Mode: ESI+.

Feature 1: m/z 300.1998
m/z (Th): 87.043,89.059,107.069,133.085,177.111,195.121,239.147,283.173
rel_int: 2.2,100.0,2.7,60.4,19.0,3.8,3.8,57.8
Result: Best structure, with high confidence: Hexaethylene glycol, OCCOCCOCCOCCOCCOCCO (C12H26O7, [M+NH4]+). Class: Organooxygen compounds. RT 90 s.
Peak formulas, by exact mass: 89.059: C4H9O2+ | 133.085: C6H13O3+ | 283.173: C12H27O7+
Candidates for C12H26O7 [M+NH4]+, with the chance of each: Hexaethylene glycol, OCCOCCOCCOCCOCCOCCO 0.95 | none of these 0.05

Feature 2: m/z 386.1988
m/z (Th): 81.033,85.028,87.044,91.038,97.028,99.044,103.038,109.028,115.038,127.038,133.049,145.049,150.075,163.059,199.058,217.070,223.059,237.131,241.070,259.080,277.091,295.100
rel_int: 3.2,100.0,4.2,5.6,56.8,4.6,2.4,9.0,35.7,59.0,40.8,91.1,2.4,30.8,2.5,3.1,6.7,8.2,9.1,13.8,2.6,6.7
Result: Ion C15H32NO10+, likely [M+NH4]+ of C15H28O10; structure open. RT 92 s.
Peak formulas, by exact mass: 85.028: C4H5O2+ | 87.044: C4H7O2+ | 91.038: C3H7O3+ | 97.028: C5H5O2+ | 99.044: C5H7O2+ | 109.028: C6H5O2+ | 115.038: C5H7O3+ | 127.038: C6H7O3+ | 133.049: C5H9O4+ | 145.049: C6H9O4+ | 163.059: C6H11O5+ | 237.131: C10H21O6+
Candidates for C15H28O10 [M+NH4]+, with the chance of each: CCCCOC1OC(COC2OCC(O)C(O)C2O)C(O)C(O)C1O (in silico) 0.07 | CCC(C)OC1OC(COC2OCC(O)C(O)C2O)C(O)C(O)C1O (in silico) 0.05 | CC(C)COC1OC(COC2OCC(O)C(O)C2O)C(O)C(O)C1O (in silico) 0.04 | none of these 0.84

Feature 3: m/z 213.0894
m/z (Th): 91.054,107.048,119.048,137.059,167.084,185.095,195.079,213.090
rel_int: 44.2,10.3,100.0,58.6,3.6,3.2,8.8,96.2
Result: Composition C14H13O2+; not identified further. RT 93 s.
Peak formulas, by exact mass: 91.054: C7H7+ | 107.048: C7H7O+ | 119.048: C8H7O+ | 137.059: C8H9O2+ | 195.079: C14H11O+ | 213.090: C14H13O2+ (precursor)

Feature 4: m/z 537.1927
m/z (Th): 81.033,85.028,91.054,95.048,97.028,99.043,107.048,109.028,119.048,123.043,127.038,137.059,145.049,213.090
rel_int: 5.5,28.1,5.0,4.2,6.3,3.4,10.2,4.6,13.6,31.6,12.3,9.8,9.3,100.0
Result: Ion formula probably C26H33O12+. RT 93 s.
Peak formulas, by exact mass: 81.033: C5H5O+ | 85.028: C4H5O2+ | 91.054: C7H7+ | 95.048: C6H7O+ | 97.028: C5H5O2+ | 107.048: C7H7O+ | 109.028: C6H5O2+ | 119.048: C8H7O+ | 123.043: C7H7O2+ | 127.038: C6H7O3+ | 137.059: C8H9O2+ | 145.049: C6H9O4+ | 213.090: C14H13O2+

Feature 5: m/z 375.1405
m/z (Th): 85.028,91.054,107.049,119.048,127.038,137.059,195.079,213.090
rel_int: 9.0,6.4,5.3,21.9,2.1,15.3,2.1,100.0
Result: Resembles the [M+H]+ spectrum of E-Resveratroloside (OCC1OC(Oc2ccc(C=Cc3cc(O)cc(O)c3)cc2)C(O)C(O)C1O, m/z 391.1387); the precursor differs by -O. Ion C20H23O7+, neutral C20H22O7. Reads as one oxygen fewer (a deoxy form). The scaffold is a hypothesis. RT 96 s.
Peak formulas, by exact mass: 85.028: C4H5O2+ | 91.054: C7H7+ | 107.049: C7H7O+ | 119.048: C8H7O+ | 127.038: C6H7O3+ | 195.079: C14H11O+ | 213.090: C14H13O2+

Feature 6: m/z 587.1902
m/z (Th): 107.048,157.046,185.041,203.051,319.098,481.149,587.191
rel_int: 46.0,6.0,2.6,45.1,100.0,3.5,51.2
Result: Ion C24H36NaO15+, likely [M+Na]+ of C24H36O15; structure open. Class: Fatty Acyls. RT 98 s.
Peak formulas, by exact mass: 107.048: C7H7O+ | 157.046: C5H10NaO4+ | 203.051: C6H12NaO6+ | 319.098: C11H20NaO9+ | 587.191: C24H36NaO15+ (precursor)
Candidates for C24H36O15 [M+Na]+, with the chance of each: CC(C)(OC1OC(CO)C(O)C(O)C1O)C(O)C(=O)OCc1ccc(OC2OC(CO)C(O)C(O)C2O)cc1 0.45 | CC(C)(O)C(OC1OC(CO)C(O)C(O)C1O)C(=O)OCc1ccc(OC2OC(CO)C(O)C(O)C2O)cc1 (in silico) 0.03 | none of these 0.52

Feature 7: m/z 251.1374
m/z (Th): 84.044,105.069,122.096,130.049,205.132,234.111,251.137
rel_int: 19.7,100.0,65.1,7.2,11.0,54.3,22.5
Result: Ion C13H19N2O3+, likely [M+H]+ of C13H18N2O3; structure open. Class: Carboxylic acids and derivatives. RT 102 s.
Peak formulas, by exact mass: 84.044: C4H6NO+ | 105.069: C8H9+ | 122.096: C8H12N+ | 130.049: C5H8NO3+ | 205.132: C12H17N2O+ | 234.111: C13H16NO3+ | 251.137: C13H19N2O3+ (precursor)
Candidates for C13H18N2O3 [M+H]+, with the chance of each: 2-amino-5-oxo-5-(2-phenylethylamino)pentanoic acid, NC(CCC(=O)NCCc1ccccc1)C(=O)O (in silico) 0.23 | none of these 0.77

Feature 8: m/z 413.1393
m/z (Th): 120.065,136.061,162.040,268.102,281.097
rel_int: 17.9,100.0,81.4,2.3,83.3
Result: [M+H]+, C15H20N6O8, CC(O)C(NC(=O)Nc1ncnc2c1ncn2C1OC(CO)C(O)C1O)C(=O)O, N6-Threonylcarbamoyladenosine [level 2]. Belongs to Nucleosides, nucleotides, and analogues / Purine nucleosides. RT 105 s.
Peak formulas, by exact mass: 120.065: C4H10NO3+ | 136.061: C5H6N5+ protonated adenine | 162.040: C6H4N5O+ | 281.097: C10H13N6O4+

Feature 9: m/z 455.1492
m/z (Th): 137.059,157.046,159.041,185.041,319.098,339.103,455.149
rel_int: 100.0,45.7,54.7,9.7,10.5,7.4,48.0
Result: Ion C19H28NaO11+, likely [M+Na]+ of C19H28O11; structure open. RT 106 s.
Peak formulas, by exact mass: 137.059: C8H9O2+ | 157.046: C5H10NaO4+ | 159.041: C8H8NaO2+ | 185.041: C6H10NaO5+ | 319.098: C11H20NaO9+ | 339.103: C14H20NaO8+ | 455.149: C19H28NaO11+ (precursor)

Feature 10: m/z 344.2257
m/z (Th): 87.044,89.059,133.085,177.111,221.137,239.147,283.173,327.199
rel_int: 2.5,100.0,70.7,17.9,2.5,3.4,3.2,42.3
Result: Best structure, with high confidence: heptaethylene glycol, OCCOCCOCCOCCOCCOCCOCCO (C14H30O8, [M+NH4]+). RT 108 s.
Peak formulas, by exact mass: 89.059: C4H9O2+ | 133.085: C6H13O3+ | 177.111: C8H17O4+ | 327.199: C14H31O8+
Candidates for C14H30O8 [M+NH4]+, with the chance of each: heptaethylene glycol, OCCOCCOCCOCCOCCOCCOCCO 0.96 | none of these 0.04

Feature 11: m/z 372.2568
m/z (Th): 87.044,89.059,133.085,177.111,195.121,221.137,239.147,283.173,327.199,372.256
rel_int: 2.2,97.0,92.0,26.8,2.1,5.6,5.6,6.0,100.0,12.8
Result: Ion C16H38NO8+, likely [M+NH4]+ of C16H34O8; structure open. Class: Organooxygen compounds. RT 108 s.
Peak formulas, by exact mass: 89.059: C4H9O2+ | 133.085: C6H13O3+ | 177.111: C8H17O4+ | 239.147: C10H23O6+ | 283.173: C12H27O7+ | 327.199: C14H31O8+ | 372.256: C16H38NO8+ (precursor)
Candidates for C16H34O8 [M+NH4]+, with the chance of each: CCOCCOCCOCCOCCOCCOCCOCCO 0.20 | none of these 0.80

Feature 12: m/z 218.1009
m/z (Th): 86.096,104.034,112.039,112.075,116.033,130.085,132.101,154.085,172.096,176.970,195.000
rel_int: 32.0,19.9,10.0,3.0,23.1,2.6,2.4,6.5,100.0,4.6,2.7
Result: Ion C9H16NO5+, likely [M+H]+ of C9H15NO5; structure open. Class: Carboxylic acids and derivatives. RT 108 s.
Peak formulas, by exact mass: 86.096: C5H12N+ | 104.034: C3H6NO3+ | 112.039: C5H6NO2+ | 116.033: C4H6NO3+ | 154.085: C8H12NO2+ | 172.096: C8H14NO3+
Candidates for C9H15NO5 [M+H]+, with the chance of each: 2-[(2-carboxyacetyl)amino]-4-methylpentanoic acid, CC(C)CC(NC(=O)CC(=O)O)C(=O)O (in silico) 0.20 | none of these 0.80

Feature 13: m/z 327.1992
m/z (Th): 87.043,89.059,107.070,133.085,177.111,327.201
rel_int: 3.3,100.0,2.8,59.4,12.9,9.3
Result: Composition C14H31O8+; not identified further. Class: Organooxygen compounds. RT 108 s.
Peak formulas, by exact mass: 89.059: C4H9O2+ | 133.085: C6H13O3+ | 177.111: C8H17O4+ | 327.201: C14H31O8+ (precursor)

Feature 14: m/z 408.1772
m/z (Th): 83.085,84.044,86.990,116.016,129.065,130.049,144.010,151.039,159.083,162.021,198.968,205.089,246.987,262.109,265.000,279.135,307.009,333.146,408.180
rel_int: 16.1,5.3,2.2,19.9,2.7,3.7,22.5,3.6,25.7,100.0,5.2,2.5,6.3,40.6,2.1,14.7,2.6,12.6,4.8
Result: Ion C16H30N3O7S+, likely [M+H]+ of C16H29N3O7S; structure open. Class: Carboxylic acids and derivatives. RT 109 s.
Peak formulas, by exact mass: 83.085: C6H11+ | 84.044: C4H6NO+ | 116.016: C4H6NOS+ | 144.010: C5H6NO2S+ | 159.083: C8H15OS+ | 162.021: C5H8NO3S+ | 262.109: C11H20NO4S+ | 279.135: C11H23N2O4S+ | 333.146: C14H25N2O5S+ | 408.180: C16H30N3O7S+ (precursor)
Candidates for C16H29N3O7S [M+H]+, with the chance of each: CCCC(CCO)SCC(NC(=O)CCC(N)C(=O)O)C(=O)NCC(=O)O 0.30 | none of these 0.70

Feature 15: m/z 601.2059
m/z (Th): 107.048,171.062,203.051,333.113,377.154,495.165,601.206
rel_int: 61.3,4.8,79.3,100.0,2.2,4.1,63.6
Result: Ion C25H38NaO15+, likely [M+Na]+ of C25H38O15; structure open. Class: Organooxygen compounds. RT 112 s.
Peak formulas, by exact mass: 107.048: C7H7O+ | 171.062: C6H12NaO4+ | 203.051: C6H12NaO6+ | 333.113: C12H22NaO9+ | 495.165: C18H32NaO14+ | 601.206: C25H38NaO15+ (precursor)
Candidates for C25H38O15 [M+Na]+, with the chance of each: CCC(C)(OC1OC(CO)C(O)C(O)C1O)C(O)C(=O)OCc1ccc(OC2OC(CO)C(O)C(O)C2O)cc1 (in silico) 0.11 | CCC(C)(O)C(OC1OC(CO)C(O)C(O)C1O)C(=O)OCc1ccc(OC2OC(CO)C(O)C(O)C2O)cc1 (in silico) 0.03 | none of these 0.86

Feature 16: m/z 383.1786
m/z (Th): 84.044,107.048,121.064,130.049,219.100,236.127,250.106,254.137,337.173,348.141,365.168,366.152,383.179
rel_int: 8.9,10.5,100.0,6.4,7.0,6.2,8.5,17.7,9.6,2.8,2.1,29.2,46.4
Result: Ion C18H27N2O7+, likely [M+H]+ of C18H26N2O7; structure open. Class: Carboxylic acids and derivatives. RT 113 s.
Peak formulas, by exact mass: 84.044: C4H6NO+ | 107.048: C7H7O+ | 121.064: C8H9O+ | 130.049: C5H8NO3+ | 219.100: C13H15O3+ | 236.127: C13H18NO3+ | 250.106: C13H16NO4+ | 254.137: C13H20NO4+ | 337.173: C17H25N2O5+ | 366.152: C18H24NO7+ | 383.179: C18H27N2O7+ (precursor)

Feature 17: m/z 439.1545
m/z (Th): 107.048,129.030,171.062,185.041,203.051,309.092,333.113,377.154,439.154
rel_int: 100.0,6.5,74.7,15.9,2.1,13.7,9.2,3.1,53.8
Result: Composition C19H28NaO10+; not identified further. Class: Organooxygen compounds. RT 116 s.
Peak formulas, by exact mass: 107.048: C7H7O+ | 129.030: C7H6NaO+ | 171.062: C6H12NaO4+ | 185.041: C6H10NaO5+ | 309.092: C13H18NaO7+ | 333.113: C12H22NaO9+ | 439.154: C19H28NaO10+ (precursor)

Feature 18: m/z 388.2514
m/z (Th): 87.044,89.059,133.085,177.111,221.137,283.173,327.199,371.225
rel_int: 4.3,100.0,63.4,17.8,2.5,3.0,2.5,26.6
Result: Best structure, with high confidence: Octaethylene glycol, OCCOCCOCCOCCOCCOCCOCCOCCO (C16H34O9, [M+NH4]+). Class: Organooxygen compounds. RT 117 s.
Peak formulas, by exact mass: 87.044: C4H7O2+ | 89.059: C4H9O2+ | 133.085: C6H13O3+ | 177.111: C8H17O4+ | 371.225: C16H35O9+
Candidates for C16H34O9 [M+NH4]+, with the chance of each: Octaethylene glycol, OCCOCCOCCOCCOCCOCCOCCOCCO 0.91 | none of these 0.09

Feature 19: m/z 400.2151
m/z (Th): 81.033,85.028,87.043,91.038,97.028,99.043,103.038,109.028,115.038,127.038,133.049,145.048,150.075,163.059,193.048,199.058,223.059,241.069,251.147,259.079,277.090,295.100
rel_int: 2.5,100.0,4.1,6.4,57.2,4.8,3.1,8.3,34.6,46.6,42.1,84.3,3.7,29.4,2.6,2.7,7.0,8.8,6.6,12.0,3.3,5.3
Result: Ion C16H34NO10+, likely [M+NH4]+ of C16H30O10; structure open. Class: Fatty Acyls. RT 118 s.
Peak formulas, by exact mass: 85.028: C4H5O2+ | 87.043: C4H7O2+ | 91.038: C3H7O3+ | 97.028: C5H5O2+ | 99.043: C5H7O2+ | 109.028: C6H5O2+ | 115.038: C5H7O3+ | 127.038: C6H7O3+ | 133.049: C5H9O4+ | 145.048: C6H9O4+ | 163.059: C6H11O5+ | 251.147: C11H23O6+
Candidates for C16H30O10 [M+NH4]+, with the chance of each: CC(C)CCOC1OC(COC2OCC(O)C(O)C2O)C(O)C(O)C1O 0.13 | CCCCCOC1OC(COC2OCC(O)C(O)C2O)C(O)C(O)C1O (in silico) 0.07 | none of these 0.80

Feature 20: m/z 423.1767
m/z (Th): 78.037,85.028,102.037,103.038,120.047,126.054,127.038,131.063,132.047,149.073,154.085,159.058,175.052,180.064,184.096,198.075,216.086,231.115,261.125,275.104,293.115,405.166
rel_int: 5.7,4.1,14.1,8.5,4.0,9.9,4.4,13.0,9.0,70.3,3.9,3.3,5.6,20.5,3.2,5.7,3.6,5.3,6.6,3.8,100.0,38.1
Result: Ion C17H31N2O8S+, likely [M+H]+ of C17H30N2O8S; structure open. RT 118 s.
Peak formulas, by exact mass: 78.037: C2H8NS+ | 85.028: C4H5O2+ | 102.037: C4H8NS+ | 103.038: C4H7O3+ | 126.054: C6H8NO2+ | 127.038: C6H7O3+ | 131.063: C5H11N2S+ | 132.047: C5H10NOS+ | 149.073: C5H13N2OS+ | 180.064: C9H10NO3+ | 198.075: C9H12NO4+ | 231.115: C10H19N2O2S+ | 261.125: C11H21N2O3S+ | 293.115: C11H21N2O5S+ | 405.166: C17H29N2O7S+
Candidates for C17H30N2O8S [M+H]+, with the chance of each: CC(C)(CO)C(O)C(=O)NCCC(=O)NCCSC(=O)CC(O)CCC(=O)O 0.11 | CC(O)(CC(=O)O)CC(=O)SCCNC(=O)CCNC(=O)C(O)C(C)(C)CO (in silico) 0.05 | none of these 0.84

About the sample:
Species: Cucumis melo
Instrument: Q Exactive
This injection: material: seed radicle; treatment: fengycin
Study: Bacterized roots 3 (missing samples)
Tags: roots, non-targeted metabolomics, roote-microbe-interaction
